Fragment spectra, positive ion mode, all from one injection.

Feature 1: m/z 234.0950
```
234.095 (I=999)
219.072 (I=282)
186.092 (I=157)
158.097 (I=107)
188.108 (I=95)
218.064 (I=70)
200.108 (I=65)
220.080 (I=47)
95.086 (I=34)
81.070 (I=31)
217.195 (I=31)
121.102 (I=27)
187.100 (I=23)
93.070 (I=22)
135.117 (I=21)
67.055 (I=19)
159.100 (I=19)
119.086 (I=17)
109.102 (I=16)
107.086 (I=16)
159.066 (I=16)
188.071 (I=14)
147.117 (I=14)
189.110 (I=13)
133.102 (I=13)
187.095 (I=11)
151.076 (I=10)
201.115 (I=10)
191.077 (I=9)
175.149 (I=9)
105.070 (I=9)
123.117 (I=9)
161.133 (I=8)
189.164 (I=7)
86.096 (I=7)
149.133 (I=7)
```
The ion is C13H16NOS+. Observed at 4.6 min.
Assigned peaks: 67.055 C5H7+; 81.070 C6H9+; 93.070 C7H9+; 95.086 C7H11+; 107.086 C8H11+; 109.102 C8H13+; 119.086 C9H11+; 121.102 C9H13+; 133.102 C10H13+; 135.117 C10H15+ loss of C3HNOS; 147.117 C11H15+ loss of C2HNOS; 158.097 C11H12N+ loss of C2H4OS; 186.092 C12H12NO+ loss of CH4S; 188.108 C12H14NO+ loss of CH2S; 200.108 C13H14NO+ loss of H2S; 218.064 C12H12NOS+ loss of CH4; 219.072 C12H13NOS+•; 220.080 C12H14NOS+ loss of CH2; 234.095 precursor

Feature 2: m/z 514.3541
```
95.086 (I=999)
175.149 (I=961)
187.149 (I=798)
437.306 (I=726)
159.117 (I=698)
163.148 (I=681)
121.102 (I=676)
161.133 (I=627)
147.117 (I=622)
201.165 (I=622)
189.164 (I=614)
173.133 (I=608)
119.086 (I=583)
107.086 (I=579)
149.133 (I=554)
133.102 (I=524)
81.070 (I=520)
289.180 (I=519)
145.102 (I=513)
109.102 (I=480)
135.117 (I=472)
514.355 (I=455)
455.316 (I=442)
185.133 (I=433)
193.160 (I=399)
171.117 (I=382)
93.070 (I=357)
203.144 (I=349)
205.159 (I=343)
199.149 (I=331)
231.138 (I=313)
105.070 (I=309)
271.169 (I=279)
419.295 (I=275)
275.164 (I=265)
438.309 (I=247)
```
The ion is C31H48NO5+. This ion alone may not settle the call. Observed at 4.7 min.
Assigned peaks: 81.070 C6H9+; 93.070 C7H9+; 95.086 C7H11+; 105.070 C8H9+; 107.086 C8H11+; 109.102 C8H13+; 119.086 C9H11+; 121.102 C9H13+; 133.102 C10H13+; 135.117 C10H15+; 145.102 C11H13+; 147.117 C11H15+; 149.133 C11H17+; 159.117 C12H15+; 161.133 C12H17+; 163.148 C12H19+; 171.117 C13H15+; 173.133 C13H17+; 175.149 C13H19+; 185.133 C14H17+; 187.149 C14H19+; 189.164 C14H21+; 193.160 C13H21O+; 199.149 C15H19+; 201.165 C15H21+; 203.144 C14H19O+; 205.159 C14H21O+; 231.138 C15H19O2+; 275.164 C17H23O3+; 289.180 C18H25O3+; 419.295 C29H39O2+ loss of C2H9NO3; 437.306 C29H41O3+ loss of C2H7NO2; 455.316 C29H43O4+ loss of C2H5NO; 514.355 precursor

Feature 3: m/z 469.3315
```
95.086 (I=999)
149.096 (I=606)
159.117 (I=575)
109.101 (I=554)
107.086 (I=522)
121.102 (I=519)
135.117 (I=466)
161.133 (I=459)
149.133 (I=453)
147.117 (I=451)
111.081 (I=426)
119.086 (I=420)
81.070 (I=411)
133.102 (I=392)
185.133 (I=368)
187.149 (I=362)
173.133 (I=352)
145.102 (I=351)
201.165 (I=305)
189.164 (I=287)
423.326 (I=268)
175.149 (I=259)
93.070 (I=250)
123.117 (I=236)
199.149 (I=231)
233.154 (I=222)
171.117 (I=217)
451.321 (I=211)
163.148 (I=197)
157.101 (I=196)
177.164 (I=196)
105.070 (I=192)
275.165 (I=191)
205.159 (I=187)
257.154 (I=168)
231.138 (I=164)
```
The ion is C30H45O4+. Class: Prenol lipids. Observed at 4.7 min.
Assigned peaks: 81.070 C6H9+; 93.070 C7H9+; 95.086 C7H11+; 105.070 C8H9+; 107.086 C8H11+; 109.101 C8H13+; 111.081 C7H11O+; 119.086 C9H11+; 121.102 C9H13+; 123.117 C9H15+; 133.102 C10H13+; 135.117 C10H15+; 145.102 C11H13+; 147.117 C11H15+; 149.096 C10H13O+; 149.133 C11H17+; 157.101 C12H13+; 159.117 C12H15+; 161.133 C12H17+; 163.148 C12H19+; 171.117 C13H15+; 173.133 C13H17+; 175.149 C13H19+; 177.164 C13H21+; 185.133 C14H17+; 187.149 C14H19+; 189.164 C14H21+; 199.149 C15H19+; 201.165 C15H21+; 205.159 C14H21O+; 231.138 C15H19O2+; 233.154 C15H21O2+; 257.154 C17H21O2+; 275.165 C17H23O3+; 423.326 C29H43O2+ loss of CH2O2; 451.321 C30H43O3+ loss of H2O

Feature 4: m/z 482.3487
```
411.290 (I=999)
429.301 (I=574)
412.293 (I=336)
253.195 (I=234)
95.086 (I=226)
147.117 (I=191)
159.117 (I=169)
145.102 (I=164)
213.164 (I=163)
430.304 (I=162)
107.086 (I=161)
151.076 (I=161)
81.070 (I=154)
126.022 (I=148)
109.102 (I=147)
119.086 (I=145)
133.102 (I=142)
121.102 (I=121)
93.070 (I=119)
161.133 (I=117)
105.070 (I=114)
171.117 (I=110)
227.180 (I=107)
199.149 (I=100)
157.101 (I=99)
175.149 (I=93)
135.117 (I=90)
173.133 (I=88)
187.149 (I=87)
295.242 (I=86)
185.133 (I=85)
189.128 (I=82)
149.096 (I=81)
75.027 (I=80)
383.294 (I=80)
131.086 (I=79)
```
Ion C27H48NO6+, likely [M+NH4]+ of C27H44O6; structure open. Class: Steroids and steroid derivatives. Observed at 4.6 min.
Assigned peaks: 81.070 C6H9+; 93.070 C7H9+; 95.086 C7H11+; 105.070 C8H9+; 107.086 C8H11+; 109.102 C8H13+; 119.086 C9H11+; 121.102 C9H13+; 131.086 C10H11+; 133.102 C10H13+; 135.117 C10H15+; 145.102 C11H13+; 147.117 C11H15+; 149.096 C10H13O+; 151.076 C9H11O2+; 157.101 C12H13+; 159.117 C12H15+; 161.133 C12H17+; 171.117 C13H15+; 173.133 C13H17+; 175.149 C13H19+; 185.133 C14H17+; 187.149 C14H19+; 189.128 C13H17O+; 199.149 C15H19+; 213.164 C16H21+; 227.180 C17H23+; 253.195 C19H25+; 383.294 C26H39O2+ loss of CH9NO4; 411.290 C27H39O3+ loss of H9NO3; 429.301 C27H41O4+ loss of 2 H2O + NH3

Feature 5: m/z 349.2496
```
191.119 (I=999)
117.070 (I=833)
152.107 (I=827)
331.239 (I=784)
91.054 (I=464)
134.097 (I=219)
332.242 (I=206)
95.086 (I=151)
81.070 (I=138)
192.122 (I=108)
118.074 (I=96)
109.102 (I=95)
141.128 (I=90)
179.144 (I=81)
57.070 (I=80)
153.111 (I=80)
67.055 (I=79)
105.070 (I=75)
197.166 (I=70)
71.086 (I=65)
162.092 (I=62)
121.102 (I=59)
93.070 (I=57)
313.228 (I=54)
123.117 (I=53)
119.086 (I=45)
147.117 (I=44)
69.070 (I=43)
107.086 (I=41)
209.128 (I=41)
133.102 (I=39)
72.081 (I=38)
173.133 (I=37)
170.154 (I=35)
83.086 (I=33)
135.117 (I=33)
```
Ion C20H33N2O3+, likely [M+H]+ of C20H32N2O3; structure open. Observed at 4.6 min.
Chance of each structure for C20H32N2O3 [M+H]+: CCCCCCCCC(=O)NCC(=O)NC(CO)Cc1ccccc1 (in silico), p=0.15; other, p=0.85
Assigned peaks: 57.070 C4H9+; 67.055 C5H7+; 69.070 C5H9+; 71.086 C5H11+; 81.070 C6H9+; 91.054 C7H7+; 93.070 C7H9+; 95.086 C7H11+; 105.070 C8H9+; 107.086 C8H11+; 109.102 C8H13+; 117.070 C9H9+; 119.086 C9H11+; 121.102 C9H13+; 123.117 C9H15+; 134.097 C9H12N+; 141.128 C9H17O+; 147.117 C11H15+; 152.107 C9H14NO+; 162.092 C10H12NO+; 179.144 C12H19O+; 191.119 C11H15N2O+; 197.166 C11H21N2O+; 209.128 C11H17N2O2+; 313.228 C20H29N2O+ loss of 2 H2O; 331.239 C20H31N2O2+ loss of H2O

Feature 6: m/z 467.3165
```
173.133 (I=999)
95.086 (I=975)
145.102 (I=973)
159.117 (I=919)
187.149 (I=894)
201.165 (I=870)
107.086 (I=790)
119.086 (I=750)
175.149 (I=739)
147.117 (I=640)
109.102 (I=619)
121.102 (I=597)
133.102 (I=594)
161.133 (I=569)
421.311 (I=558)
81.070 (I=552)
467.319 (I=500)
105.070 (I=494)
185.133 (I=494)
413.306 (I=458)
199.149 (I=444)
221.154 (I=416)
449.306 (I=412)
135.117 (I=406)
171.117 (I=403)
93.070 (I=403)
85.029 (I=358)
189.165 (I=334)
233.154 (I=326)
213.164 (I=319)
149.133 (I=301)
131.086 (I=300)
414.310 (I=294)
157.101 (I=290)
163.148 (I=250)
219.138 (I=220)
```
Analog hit: enoxolone | CC1(C(=O)O)CCC2(C)CCC3(C)C(=CC(=O)C4C5(C)CCC(O)C(C)(C)C5CCC43C)C2C1 | [M+H-H2O]+ | delta +13.9793 | +O -H2. Ion formula C30H43O4+. The link is tentative. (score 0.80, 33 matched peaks). Observed at 4.4 min.
Assigned peaks: 81.070 C6H9+; 93.070 C7H9+; 95.086 C7H11+; 105.070 C8H9+; 107.086 C8H11+; 109.102 C8H13+; 119.086 C9H11+; 121.102 C9H13+; 131.086 C10H11+; 133.102 C10H13+; 135.117 C10H15+; 145.102 C11H13+; 147.117 C11H15+; 149.133 C11H17+; 157.101 C12H13+; 159.117 C12H15+; 161.133 C12H17+; 163.148 C12H19+; 171.117 C13H15+; 173.133 C13H17+; 175.149 C13H19+; 185.133 C14H17+; 187.149 C14H19+; 189.165 C14H21+; 199.149 C15H19+; 201.165 C15H21+; 421.311 C29H41O2+ loss of CH2O2; 449.306 C30H41O3+ loss of H2O; 467.319 precursor

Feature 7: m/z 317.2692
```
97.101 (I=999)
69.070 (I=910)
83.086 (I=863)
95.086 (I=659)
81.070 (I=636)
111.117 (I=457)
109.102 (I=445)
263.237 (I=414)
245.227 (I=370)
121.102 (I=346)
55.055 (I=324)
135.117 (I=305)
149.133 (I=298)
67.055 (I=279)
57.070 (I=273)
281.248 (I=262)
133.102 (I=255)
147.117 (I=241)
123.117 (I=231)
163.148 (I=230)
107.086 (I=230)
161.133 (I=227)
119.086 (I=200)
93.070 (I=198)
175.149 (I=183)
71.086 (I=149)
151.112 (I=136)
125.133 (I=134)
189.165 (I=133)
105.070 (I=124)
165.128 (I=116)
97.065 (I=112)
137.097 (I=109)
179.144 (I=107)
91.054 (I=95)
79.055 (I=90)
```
Ion C18H37O4+, likely [M+H]+ of C18H36O4; structure open. Class: Fatty Acyls. Observed at 4.4 min.
Assigned peaks: 55.055 C4H7+; 57.070 C4H9+; 67.055 C5H7+; 69.070 C5H9+; 71.086 C5H11+; 79.055 C6H7+; 81.070 C6H9+; 83.086 C6H11+; 91.054 C7H7+; 93.070 C7H9+; 95.086 C7H11+; 97.065 C6H9O+; 97.101 C7H13+; 105.070 C8H9+; 107.086 C8H11+; 109.102 C8H13+; 111.117 C8H15+; 119.086 C9H11+; 121.102 C9H13+; 123.117 C9H15+; 125.133 C9H17+; 133.102 C10H13+; 135.117 C10H15+; 137.097 C9H13O+; 147.117 C11H15+; 149.133 C11H17+; 151.112 C10H15O+; 161.133 C12H17+; 163.148 C12H19+; 165.128 C11H17O+; 245.227 C18H29+ loss of H8O4; 263.237 C18H31O+ loss of 3 H2O; 281.248 C18H33O2+ loss of 2 H2O

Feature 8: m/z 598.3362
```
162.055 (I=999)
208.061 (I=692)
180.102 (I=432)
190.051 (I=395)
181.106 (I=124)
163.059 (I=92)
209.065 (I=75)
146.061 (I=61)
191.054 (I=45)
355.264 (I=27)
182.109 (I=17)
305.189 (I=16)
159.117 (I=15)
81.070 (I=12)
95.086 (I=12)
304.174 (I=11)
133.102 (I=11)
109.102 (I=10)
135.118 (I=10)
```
Unknown. Observed at 4.5 min.

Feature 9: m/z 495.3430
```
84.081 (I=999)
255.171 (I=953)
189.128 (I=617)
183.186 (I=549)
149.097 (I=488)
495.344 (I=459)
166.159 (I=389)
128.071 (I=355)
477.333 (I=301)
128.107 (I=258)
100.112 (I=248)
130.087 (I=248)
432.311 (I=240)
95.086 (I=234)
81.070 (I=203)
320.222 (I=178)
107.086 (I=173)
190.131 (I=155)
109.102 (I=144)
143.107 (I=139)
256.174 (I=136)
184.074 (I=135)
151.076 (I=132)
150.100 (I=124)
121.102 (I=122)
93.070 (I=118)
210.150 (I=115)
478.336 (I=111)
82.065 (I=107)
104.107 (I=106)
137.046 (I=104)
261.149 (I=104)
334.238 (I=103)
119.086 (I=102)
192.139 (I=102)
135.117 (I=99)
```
C27H47N2O6+ fits the precursor and fragments; [M+H]+ of C27H46N2O6. Structure not assigned. Observed at 4.4 min.
Assigned peaks: 81.070 C6H9+; 82.065 C5H8N+; 84.081 C5H10N+; 93.070 C7H9+; 95.086 C7H11+; 100.112 C6H14N+; 104.107 C5H14NO+; 107.086 C8H11+; 109.102 C8H13+; 119.086 C9H11+; 121.102 C9H13+; 128.071 C6H10NO2+; 128.107 C7H14NO+; 130.087 C6H12NO2+; 135.117 C10H15+; 143.107 C8H15O2+; 149.097 C10H13O+; 151.076 C9H11O2+; 166.159 C11H20N+; 183.186 C11H23N2+; 184.074 C9H12O4+•; 189.128 C13H17O+; 192.139 C12H18NO+; 210.150 C12H20NO2+; 255.171 C13H23N2O3+; 261.149 C16H21O3+; 320.222 C19H30NO3+; 334.238 C20H32NO3+; 432.311 C26H42NO4+ loss of CH5NO2; 477.333 C27H45N2O5+ loss of H2O; 495.344 precursor

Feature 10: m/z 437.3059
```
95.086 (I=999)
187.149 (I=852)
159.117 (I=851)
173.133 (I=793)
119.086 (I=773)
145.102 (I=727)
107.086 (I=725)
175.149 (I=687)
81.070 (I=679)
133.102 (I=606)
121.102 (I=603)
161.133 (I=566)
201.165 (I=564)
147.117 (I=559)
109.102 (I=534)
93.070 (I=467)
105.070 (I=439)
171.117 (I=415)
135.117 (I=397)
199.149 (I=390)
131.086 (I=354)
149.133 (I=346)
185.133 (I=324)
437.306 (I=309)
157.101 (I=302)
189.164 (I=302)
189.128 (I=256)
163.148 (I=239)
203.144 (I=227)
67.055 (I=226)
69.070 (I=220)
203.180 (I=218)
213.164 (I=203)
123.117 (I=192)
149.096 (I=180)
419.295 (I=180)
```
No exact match. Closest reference: enoxolone, CC1(C(=O)O)CCC2(C)CCC3(C)C(=CC(=O)C4C5(C)CCC(O)C(C)(C)C5CCC43C)C2C1 ([M+H-H2O]+ 453.3363), shifted by -16.0313 (-CH4). That gives C29H41O3+. The scaffold is a hypothesis. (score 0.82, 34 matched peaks). Observed at 4.7 min.
Assigned peaks: 67.055 C5H7+; 69.070 C5H9+; 81.070 C6H9+; 93.070 C7H9+; 95.086 C7H11+; 105.070 C8H9+; 107.086 C8H11+; 109.102 C8H13+; 119.086 C9H11+; 121.102 C9H13+; 123.117 C9H15+; 131.086 C10H11+; 133.102 C10H13+; 135.117 C10H15+; 145.102 C11H13+; 147.117 C11H15+; 149.096 C10H13O+; 149.133 C11H17+; 157.101 C12H13+; 159.117 C12H15+; 161.133 C12H17+; 163.148 C12H19+; 171.117 C13H15+; 173.133 C13H17+; 175.149 C13H19+; 185.133 C14H17+; 187.149 C14H19+; 189.164 C14H21+; 199.149 C15H19+; 201.165 C15H21+; 419.295 C29H39O2+ loss of H2O; 437.306 precursor

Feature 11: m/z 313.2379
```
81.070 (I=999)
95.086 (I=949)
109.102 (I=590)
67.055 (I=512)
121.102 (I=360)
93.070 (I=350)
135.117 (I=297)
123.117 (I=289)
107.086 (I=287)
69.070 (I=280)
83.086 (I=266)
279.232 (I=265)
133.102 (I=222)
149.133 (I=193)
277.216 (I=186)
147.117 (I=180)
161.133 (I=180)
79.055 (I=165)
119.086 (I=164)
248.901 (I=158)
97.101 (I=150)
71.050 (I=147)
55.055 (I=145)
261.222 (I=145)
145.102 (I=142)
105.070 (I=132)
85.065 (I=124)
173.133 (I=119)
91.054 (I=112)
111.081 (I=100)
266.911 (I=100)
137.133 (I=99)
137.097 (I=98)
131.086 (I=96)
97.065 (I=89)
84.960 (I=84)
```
Level 3: related to FA 18:1;O2, with -H2 (-2.0157 Da). So [M+H]+ of C18H32O4. Likely change: two fewer hydrogens (one more ring or double bond). The scaffold is a hypothesis. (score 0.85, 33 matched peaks). Observed at 4.6 min.
Assigned peaks: 55.055 C4H7+; 67.055 C5H7+; 69.070 C5H9+; 71.050 C4H7O+; 79.055 C6H7+; 81.070 C6H9+; 83.086 C6H11+; 85.065 C5H9O+; 91.054 C7H7+; 93.070 C7H9+; 95.086 C7H11+; 97.065 C6H9O+; 97.101 C7H13+; 105.070 C8H9+; 107.086 C8H11+; 109.102 C8H13+; 111.081 C7H11O+; 119.086 C9H11+; 121.102 C9H13+; 123.117 C9H15+; 131.086 C10H11+; 133.102 C10H13+; 135.117 C10H15+; 137.097 C9H13O+; 137.133 C10H17+; 145.102 C11H13+; 147.117 C11H15+; 149.133 C11H17+; 277.216 C18H29O2+ loss of 2 H2O

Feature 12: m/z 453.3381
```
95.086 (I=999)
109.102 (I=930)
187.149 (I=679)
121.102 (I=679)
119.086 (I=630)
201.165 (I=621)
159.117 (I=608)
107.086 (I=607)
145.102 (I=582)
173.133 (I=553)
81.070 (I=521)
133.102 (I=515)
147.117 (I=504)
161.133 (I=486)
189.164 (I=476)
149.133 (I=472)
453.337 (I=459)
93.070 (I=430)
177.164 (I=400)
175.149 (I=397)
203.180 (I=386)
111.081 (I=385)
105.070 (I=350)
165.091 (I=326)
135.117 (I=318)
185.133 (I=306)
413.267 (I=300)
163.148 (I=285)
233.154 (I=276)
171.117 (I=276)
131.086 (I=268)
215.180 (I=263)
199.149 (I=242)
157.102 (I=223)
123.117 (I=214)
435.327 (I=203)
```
The ion is C30H45O3+. Observed at 4.6 min.
Assigned peaks: 81.070 C6H9+; 93.070 C7H9+; 95.086 C7H11+; 105.070 C8H9+; 107.086 C8H11+; 109.102 C8H13+; 111.081 C7H11O+; 119.086 C9H11+; 121.102 C9H13+; 123.117 C9H15+; 131.086 C10H11+; 133.102 C10H13+; 135.117 C10H15+; 145.102 C11H13+; 147.117 C11H15+; 149.133 C11H17+; 157.102 C12H13+; 159.117 C12H15+; 161.133 C12H17+; 163.148 C12H19+; 165.091 C10H13O2+; 171.117 C13H15+; 173.133 C13H17+; 175.149 C13H19+; 177.164 C13H21+; 185.133 C14H17+; 187.149 C14H19+; 189.164 C14H21+; 199.149 C15H19+; 201.165 C15H21+; 203.180 C15H23+; 215.180 C16H23+; 233.154 C15H21O2+; 435.327 C30H43O2+ loss of H2O; 453.337 precursor

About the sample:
Species: Mus musculus
Instrument: Q-Exactive
Sample: material: feces
Study: assorted dataset
